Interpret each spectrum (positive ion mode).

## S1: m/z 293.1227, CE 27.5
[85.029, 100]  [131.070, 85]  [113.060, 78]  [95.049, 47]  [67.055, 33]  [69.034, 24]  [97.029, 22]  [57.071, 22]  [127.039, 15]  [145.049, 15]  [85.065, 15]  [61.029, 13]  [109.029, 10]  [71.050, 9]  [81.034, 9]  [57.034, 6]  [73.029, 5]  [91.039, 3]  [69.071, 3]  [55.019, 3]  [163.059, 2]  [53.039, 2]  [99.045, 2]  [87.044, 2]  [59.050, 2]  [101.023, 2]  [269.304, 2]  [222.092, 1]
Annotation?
C12H21O8+; most likely C12H20O8 as [M+H]+. No structure assigned.
Candidates for C12H20O8 [M+H]+, with the chance of each: CC1(C)COC(=O)C1OC1OC(CO)C(O)C(O)C1O 0.20 | something else 0.80
Peak assignments: 145.049 C6H9O4+ | 131.070 C6H11O3+ | 127.039 C6H7O3+ | 113.060 C6H9O2+ | 109.029 C6H5O2+ | 97.029 C5H5O2+ | 95.049 C6H7O+ | 85.065 C5H9O+ | 85.029 C4H5O2+ | 81.034 C5H5O+ | 73.029 C3H5O2+ | 71.050 C4H7O+ | 69.034 C4H5O+ | 67.055 C5H7+ | 61.029 C2H5O2+ | 57.071 C4H9+ | 57.034 C3H5O+

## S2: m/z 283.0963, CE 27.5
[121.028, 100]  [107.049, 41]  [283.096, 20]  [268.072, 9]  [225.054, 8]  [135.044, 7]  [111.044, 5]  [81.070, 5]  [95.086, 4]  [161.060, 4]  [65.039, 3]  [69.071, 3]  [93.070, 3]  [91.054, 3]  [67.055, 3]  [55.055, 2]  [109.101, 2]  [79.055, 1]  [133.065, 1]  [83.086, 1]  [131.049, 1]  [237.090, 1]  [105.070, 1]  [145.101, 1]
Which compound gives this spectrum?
Composition C17H15O4+; not identified further.
Peak assignments: 283.096 precursor | 225.054 C14H9O3+ loss of C3H6O | 135.044 C8H7O2+ | 121.028 C7H5O2+ | 111.044 C6H7O2+ | 107.049 C7H7O+ | 81.070 C6H9+

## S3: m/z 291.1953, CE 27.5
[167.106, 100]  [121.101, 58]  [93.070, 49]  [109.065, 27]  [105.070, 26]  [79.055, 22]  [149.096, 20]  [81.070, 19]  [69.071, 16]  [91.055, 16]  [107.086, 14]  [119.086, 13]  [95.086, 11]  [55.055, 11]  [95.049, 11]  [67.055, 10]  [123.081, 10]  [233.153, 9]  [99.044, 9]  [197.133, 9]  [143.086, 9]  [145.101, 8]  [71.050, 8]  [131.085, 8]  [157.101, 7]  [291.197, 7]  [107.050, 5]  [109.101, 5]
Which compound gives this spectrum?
Composition C18H27O3+; not identified further.
Peak assignments: 291.197 precursor | 233.153 C15H21O2+ loss of C3H6O | 197.133 C15H17+ loss of C3H10O3 | 167.106 C10H15O2+ | 157.101 C12H13+ | 149.096 C10H13O+ | 145.101 C11H13+ | 143.086 C11H11+ | 131.085 C10H11+ | 123.081 C8H11O+ | 121.101 C9H13+ | 119.086 C9H11+ | 109.101 C8H13+ | 109.065 C7H9O+ | 107.086 C8H11+ | 107.050 C7H7O+ | 105.070 C8H9+ | 99.044 C5H7O2+ | 95.086 C7H11+ | 95.049 C6H7O+ | 93.070 C7H9+ | 91.055 C7H7+ | 81.070 C6H9+ | 79.055 C6H7+ | 71.050 C4H7O+ | 69.071 C5H9+ | 67.055 C5H7+ | 55.055 C4H7+

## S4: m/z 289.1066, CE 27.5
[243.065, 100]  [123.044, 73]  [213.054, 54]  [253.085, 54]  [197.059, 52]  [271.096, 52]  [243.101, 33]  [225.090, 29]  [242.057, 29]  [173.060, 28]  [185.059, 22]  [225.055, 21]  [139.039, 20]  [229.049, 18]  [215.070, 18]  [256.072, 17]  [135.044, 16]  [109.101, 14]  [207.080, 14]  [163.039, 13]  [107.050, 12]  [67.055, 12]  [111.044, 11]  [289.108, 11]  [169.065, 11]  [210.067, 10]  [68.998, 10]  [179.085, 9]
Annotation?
C16H17O5+; most likely C16H16O5 as [M+H]+. No structure assigned.
Peak assignments: 289.108 precursor | 271.096 C16H15O4+ loss of H2O | 256.072 C15H12O4+• | 253.085 C16H13O3+ loss of 2 H2O | 243.101 C15H15O3+ loss of CH2O2 | 243.065 C14H11O4+ loss of C2H6O | 242.057 C14H10O4+• | 229.049 C13H9O4+ loss of C3H8O | 225.090 C15H13O2+ loss of CH2O2 + H2O | 225.055 C14H9O3+ loss of C2H8O2 | 215.070 C13H11O3+ loss of C3H6O2 | 213.054 C13H9O3+ loss of C3H8O2 | 210.067 C14H10O2+• | 207.080 C15H11O+ loss of CH6O4 | 197.059 C13H9O2+ loss of C3H8O3 | 185.059 C12H9O2+ | 179.085 C14H11+ | 173.060 C11H9O2+ | 169.065 C12H9O+ | 163.039 C9H7O3+ | 139.039 C7H7O3+ | 135.044 C8H7O2+ | 123.044 C7H7O2+ | 111.044 C6H7O2+ | 109.101 C8H13+ | 107.050 C7H7O+ | 68.998 C3HO2+ | 67.055 C5H7+

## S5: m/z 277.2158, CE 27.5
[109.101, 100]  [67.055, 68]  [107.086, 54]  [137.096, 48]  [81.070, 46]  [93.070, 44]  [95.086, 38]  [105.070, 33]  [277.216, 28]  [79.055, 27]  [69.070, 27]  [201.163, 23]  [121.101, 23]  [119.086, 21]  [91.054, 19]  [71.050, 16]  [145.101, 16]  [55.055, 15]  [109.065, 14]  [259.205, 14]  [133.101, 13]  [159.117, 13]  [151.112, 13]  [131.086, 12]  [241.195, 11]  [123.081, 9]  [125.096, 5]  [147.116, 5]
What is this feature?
Composition C18H29O2+; not identified further.
Peak assignments: 277.216 precursor | 259.205 C18H27O+ loss of H2O | 241.195 C18H25+ loss of 2 H2O | 159.117 C12H15+ | 151.112 C10H15O+ | 147.116 C11H15+ | 145.101 C11H13+ | 137.096 C9H13O+ | 133.101 C10H13+ | 131.086 C10H11+ | 125.096 C8H13O+ | 123.081 C8H11O+ | 121.101 C9H13+ | 119.086 C9H11+ | 109.101 C8H13+ | 109.065 C7H9O+ | 107.086 C8H11+ | 105.070 C8H9+ | 95.086 C7H11+ | 93.070 C7H9+ | 91.054 C7H7+ | 81.070 C6H9+ | 79.055 C6H7+ | 71.050 C4H7O+ | 69.070 C5H9+ | 67.055 C5H7+ | 55.055 C4H7+

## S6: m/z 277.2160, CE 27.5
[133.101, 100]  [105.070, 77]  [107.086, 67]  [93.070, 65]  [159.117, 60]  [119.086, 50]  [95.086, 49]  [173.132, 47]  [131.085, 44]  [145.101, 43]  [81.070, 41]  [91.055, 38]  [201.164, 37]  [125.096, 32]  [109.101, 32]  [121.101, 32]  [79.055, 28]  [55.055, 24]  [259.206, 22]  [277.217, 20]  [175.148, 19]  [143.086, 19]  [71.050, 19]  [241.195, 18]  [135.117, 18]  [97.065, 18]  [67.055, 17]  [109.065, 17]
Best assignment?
Composition C18H29O2+; not identified further.
Peak assignments: 277.217 precursor | 259.206 C18H27O+ loss of H2O | 241.195 C18H25+ loss of 2 H2O | 201.164 C15H21+ loss of C3H8O2 | 175.148 C13H19+ | 173.132 C13H17+ | 159.117 C12H15+ | 145.101 C11H13+ | 143.086 C11H11+ | 135.117 C10H15+ | 133.101 C10H13+ | 131.085 C10H11+ | 125.096 C8H13O+ | 121.101 C9H13+ | 119.086 C9H11+ | 109.101 C8H13+ | 109.065 C7H9O+ | 107.086 C8H11+ | 105.070 C8H9+ | 97.065 C6H9O+ | 95.086 C7H11+ | 93.070 C7H9+ | 91.055 C7H7+ | 81.070 C6H9+ | 79.055 C6H7+ | 71.050 C4H7O+ | 67.055 C5H7+ | 55.055 C4H7+

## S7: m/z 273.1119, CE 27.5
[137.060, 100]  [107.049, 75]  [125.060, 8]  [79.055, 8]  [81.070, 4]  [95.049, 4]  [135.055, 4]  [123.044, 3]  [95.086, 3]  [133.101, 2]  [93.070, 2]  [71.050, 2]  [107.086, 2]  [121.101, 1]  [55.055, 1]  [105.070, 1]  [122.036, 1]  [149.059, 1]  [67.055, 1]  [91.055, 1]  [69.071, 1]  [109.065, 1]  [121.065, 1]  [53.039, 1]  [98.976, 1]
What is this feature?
Composition C16H17O4+; not identified further.
Peak assignments: 137.060 C8H9O2+ | 125.060 C7H9O2+ | 107.049 C7H7O+ | 79.055 C6H7+

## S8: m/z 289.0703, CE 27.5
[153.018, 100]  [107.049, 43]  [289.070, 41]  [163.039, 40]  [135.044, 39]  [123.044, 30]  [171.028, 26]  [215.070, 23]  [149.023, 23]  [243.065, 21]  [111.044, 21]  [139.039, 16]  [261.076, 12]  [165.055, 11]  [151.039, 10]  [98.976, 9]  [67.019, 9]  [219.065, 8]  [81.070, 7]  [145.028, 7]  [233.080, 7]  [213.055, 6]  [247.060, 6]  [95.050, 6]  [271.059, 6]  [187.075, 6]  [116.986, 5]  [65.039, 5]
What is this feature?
C15H13O6+; most likely C15H12O6 as [M+H]+. No structure assigned.
Peak assignments: 289.070 precursor | 271.059 C15H11O5+ loss of H2O | 261.076 C14H13O5+ loss of CO | 247.060 C13H11O5+ loss of C2H2O | 243.065 C14H11O4+ loss of CH2O2 | 219.065 C12H11O4+ loss of C3H2O2 | 215.070 C13H11O3+ loss of C2H2O3 | 213.055 C13H9O3+ loss of C2H4O3 | 187.075 C12H11O2+ | 171.028 C7H7O5+ | 165.055 C9H9O3+ | 163.039 C9H7O3+ | 153.018 C7H5O4+ | 151.039 C8H7O3+ | 149.023 C8H5O3+ | 145.028 C9H5O2+ | 139.039 C7H7O3+ | 135.044 C8H7O2+ | 123.044 C7H7O2+ | 111.044 C6H7O2+ | 107.049 C7H7O+ | 95.050 C6H7O+ | 67.019 C4H3O+ | 65.039 C5H5+

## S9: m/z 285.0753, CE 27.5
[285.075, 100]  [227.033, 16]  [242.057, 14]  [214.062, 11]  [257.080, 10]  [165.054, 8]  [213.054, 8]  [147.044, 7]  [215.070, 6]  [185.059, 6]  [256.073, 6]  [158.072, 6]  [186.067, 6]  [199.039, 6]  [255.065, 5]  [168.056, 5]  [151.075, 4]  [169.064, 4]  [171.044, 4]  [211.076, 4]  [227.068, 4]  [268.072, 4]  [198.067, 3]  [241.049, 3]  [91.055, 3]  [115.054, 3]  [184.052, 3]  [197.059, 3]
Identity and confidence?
Composition C16H13O5+; not identified further.
Candidates for C16H12O5 [M+H]+, with the chance of each: COc1cc2c(c3oc4c(c13)CCC4=O)C1C=COC1O2 0.16 | something else 0.84
Peak assignments: 285.075 precursor | 268.072 C16H12O4+• | 257.080 C15H13O4+ loss of CO | 256.073 C15H12O4+• | 255.065 C15H11O4+ loss of CH2O | 242.057 C14H10O4+• | 241.049 C14H9O4+ loss of C2H4O | 227.033 C13H7O4+ loss of C3H6O | 215.070 C13H11O3+ loss of C3H2O2 | 214.062 C13H10O3+• | 213.054 C13H9O3+ loss of C3H4O2 | 211.076 C14H11O2+ loss of C2H2O3 | 199.039 C12H7O3+ loss of C4H6O2 | 198.067 C13H10O2+• | 197.059 C13H9O2+ loss of C3H4O3 | 186.067 C12H10O2+• | 185.059 C12H9O2+ | 184.052 C12H8O2+• | 171.044 C11H7O2+ | 169.064 C12H9O+ | 168.056 C12H8O+• | 165.054 C9H9O3+ | 158.072 C11H10O+• | 147.044 C9H7O2+ | 115.054 C9H7+ | 91.055 C7H7+

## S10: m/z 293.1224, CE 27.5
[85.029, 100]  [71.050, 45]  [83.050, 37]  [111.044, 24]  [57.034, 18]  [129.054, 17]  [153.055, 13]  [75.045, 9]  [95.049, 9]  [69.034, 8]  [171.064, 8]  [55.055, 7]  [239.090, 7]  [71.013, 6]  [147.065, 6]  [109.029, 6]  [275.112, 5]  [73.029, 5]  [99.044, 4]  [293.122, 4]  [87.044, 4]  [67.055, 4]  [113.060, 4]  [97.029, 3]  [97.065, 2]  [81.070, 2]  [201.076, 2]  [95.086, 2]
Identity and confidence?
Composition C12H21O8+; not identified further.
Peak assignments: 293.122 precursor | 275.112 C12H19O7+ loss of H2O | 171.064 C8H11O4+ | 153.055 C8H9O3+ | 147.065 C6H11O4+ | 129.054 C6H9O3+ | 111.044 C6H7O2+ | 109.029 C6H5O2+ | 99.044 C5H7O2+ | 95.049 C6H7O+ | 87.044 C4H7O2+ | 85.029 C4H5O2+ | 83.050 C5H7O+ | 75.045 C3H7O2+ | 73.029 C3H5O2+ | 71.050 C4H7O+ | 71.013 C3H3O2+ | 69.034 C4H5O+ | 57.034 C3H5O+ | 55.055 C4H7+

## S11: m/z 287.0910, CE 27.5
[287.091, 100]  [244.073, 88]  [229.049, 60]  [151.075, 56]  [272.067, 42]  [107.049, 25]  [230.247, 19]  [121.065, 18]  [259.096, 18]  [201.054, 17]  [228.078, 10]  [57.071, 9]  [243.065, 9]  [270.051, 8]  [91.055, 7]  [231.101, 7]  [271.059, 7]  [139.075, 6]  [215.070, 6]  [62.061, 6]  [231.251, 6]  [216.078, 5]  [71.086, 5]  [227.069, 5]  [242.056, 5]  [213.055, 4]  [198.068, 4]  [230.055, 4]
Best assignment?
C16H15O5+; most likely C16H14O5 as [M+H]+. No structure assigned.
Candidates for C16H14O5 [M+H]+, with the chance of each: dehydroherbarin, COc1cc(OC)c2c(c1)C(=O)C1=C(COC(C)=C1)C2=O 0.07 | 2-ethyl-6,8-dimethoxybenzo[f][1]benzofuran-4,9-dione, CCc1cc2c(o1)C(=O)c1c(OC)cc(OC)cc1C2=O 0.04 | something else 0.89
Peak assignments: 287.091 precursor | 272.067 C15H12O5+• | 259.096 C15H15O4+ loss of CO | 244.073 C14H12O4+• | 243.065 C14H11O4+ loss of C2H4O | 231.101 C14H15O3+ loss of C2O2 | 229.049 C13H9O4+ loss of C3H6O | 228.078 C14H12O3+• | 227.069 C14H11O3+ loss of C2H4O2 | 215.070 C13H11O3+ loss of C3H4O2 | 213.055 C13H9O3+ loss of C3H6O2 | 201.054 C12H9O3+ loss of C4H6O2 | 151.075 C9H11O2+ | 139.075 C8H11O2+ | 121.065 C8H9O+ | 107.049 C7H7O+ | 91.055 C7H7+ | 57.071 C4H9+

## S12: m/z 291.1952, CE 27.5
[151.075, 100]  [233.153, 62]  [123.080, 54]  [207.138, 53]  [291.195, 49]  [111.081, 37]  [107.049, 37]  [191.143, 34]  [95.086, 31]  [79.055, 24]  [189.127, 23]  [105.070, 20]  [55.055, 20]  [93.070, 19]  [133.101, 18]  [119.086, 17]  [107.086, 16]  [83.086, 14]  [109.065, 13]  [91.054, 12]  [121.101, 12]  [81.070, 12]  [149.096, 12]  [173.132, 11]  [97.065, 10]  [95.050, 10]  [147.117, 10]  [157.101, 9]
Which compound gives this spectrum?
Composition C18H27O3+; not identified further.
Peak assignments: 291.195 precursor | 233.153 C15H21O2+ loss of C3H6O | 207.138 C13H19O2+ loss of C5H8O | 191.143 C13H19O+ | 189.127 C13H17O+ | 173.132 C13H17+ | 157.101 C12H13+ | 151.075 C9H11O2+ | 149.096 C10H13O+ | 147.117 C11H15+ | 133.101 C10H13+ | 123.080 C8H11O+ | 121.101 C9H13+ | 119.086 C9H11+ | 111.081 C7H11O+ | 109.065 C7H9O+ | 107.086 C8H11+ | 107.049 C7H7O+ | 105.070 C8H9+ | 97.065 C6H9O+ | 95.086 C7H11+ | 95.050 C6H7O+ | 93.070 C7H9+ | 91.054 C7H7+ | 83.086 C6H11+ | 81.070 C6H9+ | 79.055 C6H7+ | 55.055 C4H7+

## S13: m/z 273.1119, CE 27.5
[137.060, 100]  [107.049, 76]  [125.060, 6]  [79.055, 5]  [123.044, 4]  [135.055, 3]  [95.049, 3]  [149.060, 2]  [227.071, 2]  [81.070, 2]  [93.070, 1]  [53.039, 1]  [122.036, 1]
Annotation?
Composition C16H17O4+; not identified further. Class: Linear 1,3-diarylpropanoids.
Peak assignments: 137.060 C8H9O2+ | 125.060 C7H9O2+ | 107.049 C7H7O+ | 79.055 C6H7+

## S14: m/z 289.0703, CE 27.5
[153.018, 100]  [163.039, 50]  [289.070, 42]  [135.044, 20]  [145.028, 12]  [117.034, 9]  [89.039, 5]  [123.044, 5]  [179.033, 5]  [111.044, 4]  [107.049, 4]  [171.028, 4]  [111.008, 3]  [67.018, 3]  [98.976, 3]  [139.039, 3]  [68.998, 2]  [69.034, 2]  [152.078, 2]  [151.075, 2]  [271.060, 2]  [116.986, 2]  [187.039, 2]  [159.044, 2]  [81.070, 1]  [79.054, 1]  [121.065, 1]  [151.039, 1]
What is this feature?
Putatively Eriodictyol (C15H12O6, [M+H]+): O=C1CC(c2ccc(O)c(O)c2)Oc2cc(O)cc(O)c21 Could also be O=C1c2cc(O)cc(O)c2OCC1c1ccc(O)c(O)c1. Compound class: Phenylpropanoids and polyketides / Flavonoids. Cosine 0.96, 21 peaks.
Peak assignments: 289.070 precursor | 187.039 C11H7O3+ | 179.033 C9H7O4+ | 163.039 C9H7O3+ | 159.044 C10H7O2+ | 153.018 C7H5O4+ | 151.039 C8H7O3+ | 145.028 C9H5O2+ | 139.039 C7H7O3+ | 135.044 C8H7O2+ | 123.044 C7H7O2+ | 117.034 C8H5O+ | 111.044 C6H7O2+ | 111.008 C5H3O3+ | 107.049 C7H7O+ | 89.039 C7H5+ | 69.034 C4H5O+ | 68.998 C3HO2+ | 67.018 C4H3O+

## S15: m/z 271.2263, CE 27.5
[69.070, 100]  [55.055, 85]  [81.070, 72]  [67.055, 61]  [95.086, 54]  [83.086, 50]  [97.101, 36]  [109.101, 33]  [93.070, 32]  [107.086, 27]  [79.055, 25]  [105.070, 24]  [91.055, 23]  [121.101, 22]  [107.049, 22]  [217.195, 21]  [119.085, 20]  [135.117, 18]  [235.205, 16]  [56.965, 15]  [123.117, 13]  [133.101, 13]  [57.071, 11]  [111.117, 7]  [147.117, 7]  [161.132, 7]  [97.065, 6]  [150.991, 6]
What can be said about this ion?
Composition C16H31O3+; not identified further. Class: Fatty Acyls.
Peak assignments: 235.205 C16H27O+ loss of 2 H2O | 217.195 C16H25+ loss of 3 H2O | 147.117 C11H15+ | 135.117 C10H15+ | 133.101 C10H13+ | 123.117 C9H15+ | 121.101 C9H13+ | 119.085 C9H11+ | 111.117 C8H15+ | 109.101 C8H13+ | 107.086 C8H11+ | 107.049 C7H7O+ | 105.070 C8H9+ | 97.101 C7H13+ | 97.065 C6H9O+ | 95.086 C7H11+ | 93.070 C7H9+ | 91.055 C7H7+ | 83.086 C6H11+ | 81.070 C6H9+ | 79.055 C6H7+ | 69.070 C5H9+ | 67.055 C5H7+ | 57.071 C4H9+ | 55.055 C4H7+

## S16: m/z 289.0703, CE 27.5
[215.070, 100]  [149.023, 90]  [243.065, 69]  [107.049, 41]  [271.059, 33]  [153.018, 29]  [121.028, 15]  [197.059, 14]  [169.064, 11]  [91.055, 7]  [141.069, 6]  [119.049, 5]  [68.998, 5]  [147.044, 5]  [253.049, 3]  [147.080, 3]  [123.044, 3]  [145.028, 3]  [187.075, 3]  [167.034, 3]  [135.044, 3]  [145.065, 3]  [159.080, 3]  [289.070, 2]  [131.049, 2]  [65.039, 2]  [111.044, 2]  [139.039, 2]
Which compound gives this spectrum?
Tentative: Dihydrokaempferol (C15H12O6, [M+H]+), O=C1c2c(O)cc(O)cc2OC(c2ccc(O)cc2)C1O, or a close isomer. The isomer Maesopsin (O=C1c2c(O)cc(O)cc2OC1(O)Cc1ccc(O)cc1) fits about as well. Belongs to Phenylpropanoids and polyketides > Flavonoids. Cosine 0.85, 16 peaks.
Peak assignments: 289.070 precursor | 271.059 C15H11O5+ loss of H2O | 243.065 C14H11O4+ loss of CH2O2 | 215.070 C13H11O3+ loss of C2H2O3 | 197.059 C13H9O2+ loss of C2H4O4 | 169.064 C12H9O+ | 167.034 C8H7O4+ | 153.018 C7H5O4+ | 149.023 C8H5O3+ | 139.039 C7H7O3+ | 135.044 C8H7O2+ | 123.044 C7H7O2+ | 121.028 C7H5O2+ | 119.049 C8H7O+ | 111.044 C6H7O2+ | 107.049 C7H7O+

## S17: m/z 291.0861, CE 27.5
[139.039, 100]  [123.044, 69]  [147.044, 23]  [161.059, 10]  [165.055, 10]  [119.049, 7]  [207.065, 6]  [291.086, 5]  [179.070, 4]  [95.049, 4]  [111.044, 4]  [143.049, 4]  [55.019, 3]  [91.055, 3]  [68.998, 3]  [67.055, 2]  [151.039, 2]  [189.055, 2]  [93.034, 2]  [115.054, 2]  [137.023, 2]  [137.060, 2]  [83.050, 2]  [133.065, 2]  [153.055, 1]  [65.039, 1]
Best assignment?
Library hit: epicatechin; C15H14O6; [M+H]+; Oc1cc(O)c2c(c1)OC(c1ccc(O)c(O)c1)C(O)C2. The spectrum does not separate it from 3`,4,4`,5,7-Pentahydroxyflavan (Oc1cc(O)c2c(c1)OC(c1ccc(O)c(O)c1)CC2O). Belongs to Phenylpropanoids and polyketides / Flavonoids. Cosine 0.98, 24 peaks.
Peak assignments: 291.086 precursor | 207.065 C11H11O4+ loss of C4H4O2 | 189.055 C11H9O3+ | 179.070 C10H11O3+ | 165.055 C9H9O3+ | 161.059 C10H9O2+ | 153.055 C8H9O3+ | 151.039 C8H7O3+ | 147.044 C9H7O2+ | 143.049 C10H7O+ | 139.039 C7H7O3+ | 137.060 C8H9O2+ | 137.023 C7H5O3+ | 133.065 C9H9O+ | 123.044 C7H7O2+ | 119.049 C8H7O+ | 115.054 C9H7+ | 111.044 C6H7O2+ | 95.049 C6H7O+ | 93.034 C6H5O+ | 91.055 C7H7+ | 83.050 C5H7O+ | 68.998 C3HO2+ | 67.055 C5H7+ | 65.039 C5H5+ | 55.019 C3H3O+

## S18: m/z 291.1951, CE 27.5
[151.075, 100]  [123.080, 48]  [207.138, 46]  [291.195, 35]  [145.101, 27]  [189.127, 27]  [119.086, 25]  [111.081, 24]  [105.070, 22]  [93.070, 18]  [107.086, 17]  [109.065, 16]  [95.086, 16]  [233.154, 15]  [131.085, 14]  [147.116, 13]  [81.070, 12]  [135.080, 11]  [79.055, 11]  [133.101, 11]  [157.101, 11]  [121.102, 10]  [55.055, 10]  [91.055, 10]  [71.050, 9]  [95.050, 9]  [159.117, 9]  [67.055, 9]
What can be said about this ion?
Composition C18H27O3+; not identified further.
Peak assignments: 291.195 precursor | 233.154 C15H21O2+ loss of C3H6O | 207.138 C13H19O2+ loss of C5H8O | 189.127 C13H17O+ | 159.117 C12H15+ | 157.101 C12H13+ | 151.075 C9H11O2+ | 147.116 C11H15+ | 145.101 C11H13+ | 135.080 C9H11O+ | 133.101 C10H13+ | 131.085 C10H11+ | 123.080 C8H11O+ | 121.102 C9H13+ | 119.086 C9H11+ | 111.081 C7H11O+ | 109.065 C7H9O+ | 107.086 C8H11+ | 105.070 C8H9+ | 95.086 C7H11+ | 95.050 C6H7O+ | 93.070 C7H9+ | 91.055 C7H7+ | 81.070 C6H9+ | 79.055 C6H7+ | 71.050 C4H7O+ | 67.055 C5H7+ | 55.055 C4H7+

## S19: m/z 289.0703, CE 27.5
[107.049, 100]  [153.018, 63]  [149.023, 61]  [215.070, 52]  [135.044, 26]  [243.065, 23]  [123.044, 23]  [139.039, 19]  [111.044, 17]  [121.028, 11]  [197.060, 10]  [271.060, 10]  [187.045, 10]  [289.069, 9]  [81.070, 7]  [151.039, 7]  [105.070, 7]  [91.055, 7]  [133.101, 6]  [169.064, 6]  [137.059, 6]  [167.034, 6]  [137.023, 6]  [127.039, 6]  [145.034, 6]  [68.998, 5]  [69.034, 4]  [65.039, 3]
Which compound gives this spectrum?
[M+H]+ of C15H12O6. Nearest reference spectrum Dihydrokaempferol, O=C1c2c(O)cc(O)cc2OC(c2ccc(O)cc2)C1O; the fit is partial, so an isomer is as likely. (Flavonoids). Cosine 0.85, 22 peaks.
Peak assignments: 289.069 precursor | 271.060 C15H11O5+ loss of H2O | 243.065 C14H11O4+ loss of CH2O2 | 215.070 C13H11O3+ loss of C2H2O3 | 197.060 C13H9O2+ loss of C2H4O4 | 169.064 C12H9O+ | 167.034 C8H7O4+ | 153.018 C7H5O4+ | 149.023 C8H5O3+ | 139.039 C7H7O3+ | 135.044 C8H7O2+ | 127.039 C6H7O3+ | 123.044 C7H7O2+ | 121.028 C7H5O2+ | 111.044 C6H7O2+ | 107.049 C7H7O+ | 91.055 C7H7+ | 68.998 C3HO2+

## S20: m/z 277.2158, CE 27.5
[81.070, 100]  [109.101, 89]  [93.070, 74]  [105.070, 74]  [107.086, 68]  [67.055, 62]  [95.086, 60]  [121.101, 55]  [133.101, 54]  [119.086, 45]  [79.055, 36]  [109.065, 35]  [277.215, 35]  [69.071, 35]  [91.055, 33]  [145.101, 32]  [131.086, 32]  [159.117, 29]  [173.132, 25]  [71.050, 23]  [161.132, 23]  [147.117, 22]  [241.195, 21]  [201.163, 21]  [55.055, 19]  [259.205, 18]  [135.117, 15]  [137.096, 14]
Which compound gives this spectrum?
C18H29O2+ fits the precursor and fragments; [M+H]+ of C18H28O2. Structure not assigned.
Peak assignments: 277.215 precursor | 259.205 C18H27O+ loss of H2O | 241.195 C18H25+ loss of 2 H2O | 201.163 C15H21+ loss of C3H8O2 | 173.132 C13H17+ | 161.132 C12H17+ | 159.117 C12H15+ | 147.117 C11H15+ | 145.101 C11H13+ | 137.096 C9H13O+ | 135.117 C10H15+ | 133.101 C10H13+ | 131.086 C10H11+ | 121.101 C9H13+ | 119.086 C9H11+ | 109.101 C8H13+ | 109.065 C7H9O+ | 107.086 C8H11+ | 105.070 C8H9+ | 95.086 C7H11+ | 93.070 C7H9+ | 91.055 C7H7+ | 81.070 C6H9+ | 79.055 C6H7+ | 71.050 C4H7O+ | 69.071 C5H9+ | 67.055 C5H7+ | 55.055 C4H7+

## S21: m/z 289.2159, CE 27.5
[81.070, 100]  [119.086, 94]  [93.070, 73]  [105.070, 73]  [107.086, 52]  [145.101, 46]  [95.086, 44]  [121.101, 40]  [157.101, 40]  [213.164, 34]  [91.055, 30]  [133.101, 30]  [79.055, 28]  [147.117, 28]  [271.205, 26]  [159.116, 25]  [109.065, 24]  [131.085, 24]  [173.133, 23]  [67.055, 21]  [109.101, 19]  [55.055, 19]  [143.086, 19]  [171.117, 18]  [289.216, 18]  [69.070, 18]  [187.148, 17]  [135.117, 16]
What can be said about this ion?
Composition C19H29O2+; not identified further.
Peak assignments: 289.216 precursor | 271.205 C19H27O+ loss of H2O | 213.164 C16H21+ loss of C3H8O2 | 187.148 C14H19+ | 173.133 C13H17+ | 171.117 C13H15+ | 159.116 C12H15+ | 157.101 C12H13+ | 147.117 C11H15+ | 145.101 C11H13+ | 143.086 C11H11+ | 135.117 C10H15+ | 133.101 C10H13+ | 131.085 C10H11+ | 121.101 C9H13+ | 119.086 C9H11+ | 109.101 C8H13+ | 109.065 C7H9O+ | 107.086 C8H11+ | 105.070 C8H9+ | 95.086 C7H11+ | 93.070 C7H9+ | 91.055 C7H7+ | 81.070 C6H9+ | 79.055 C6H7+ | 69.070 C5H9+ | 67.055 C5H7+ | 55.055 C4H7+

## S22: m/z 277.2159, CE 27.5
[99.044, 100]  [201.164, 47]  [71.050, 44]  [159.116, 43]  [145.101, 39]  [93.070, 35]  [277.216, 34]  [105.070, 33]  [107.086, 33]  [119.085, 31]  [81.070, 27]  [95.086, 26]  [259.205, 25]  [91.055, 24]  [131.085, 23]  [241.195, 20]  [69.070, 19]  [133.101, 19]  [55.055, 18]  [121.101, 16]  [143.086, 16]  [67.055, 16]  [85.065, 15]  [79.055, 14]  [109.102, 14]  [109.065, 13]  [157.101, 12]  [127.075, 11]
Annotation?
Composition C18H29O2+; not identified further.
Peak assignments: 277.216 precursor | 259.205 C18H27O+ loss of H2O | 241.195 C18H25+ loss of 2 H2O | 201.164 C15H21+ loss of C3H8O2 | 159.116 C12H15+ | 145.101 C11H13+ | 143.086 C11H11+ | 133.101 C10H13+ | 131.085 C10H11+ | 127.075 C7H11O2+ | 121.101 C9H13+ | 119.085 C9H11+ | 109.102 C8H13+ | 109.065 C7H9O+ | 107.086 C8H11+ | 105.070 C8H9+ | 99.044 C5H7O2+ | 95.086 C7H11+ | 93.070 C7H9+ | 91.055 C7H7+ | 85.065 C5H9O+ | 81.070 C6H9+ | 79.055 C6H7+ | 71.050 C4H7O+ | 69.070 C5H9+ | 67.055 C5H7+ | 55.055 C4H7+

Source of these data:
Species named by the depositors: Cercis glabra
Acquired on: Q Exactive
Study: Reference metabolome of Cercis glabra, several tissues, redundant spectra removed
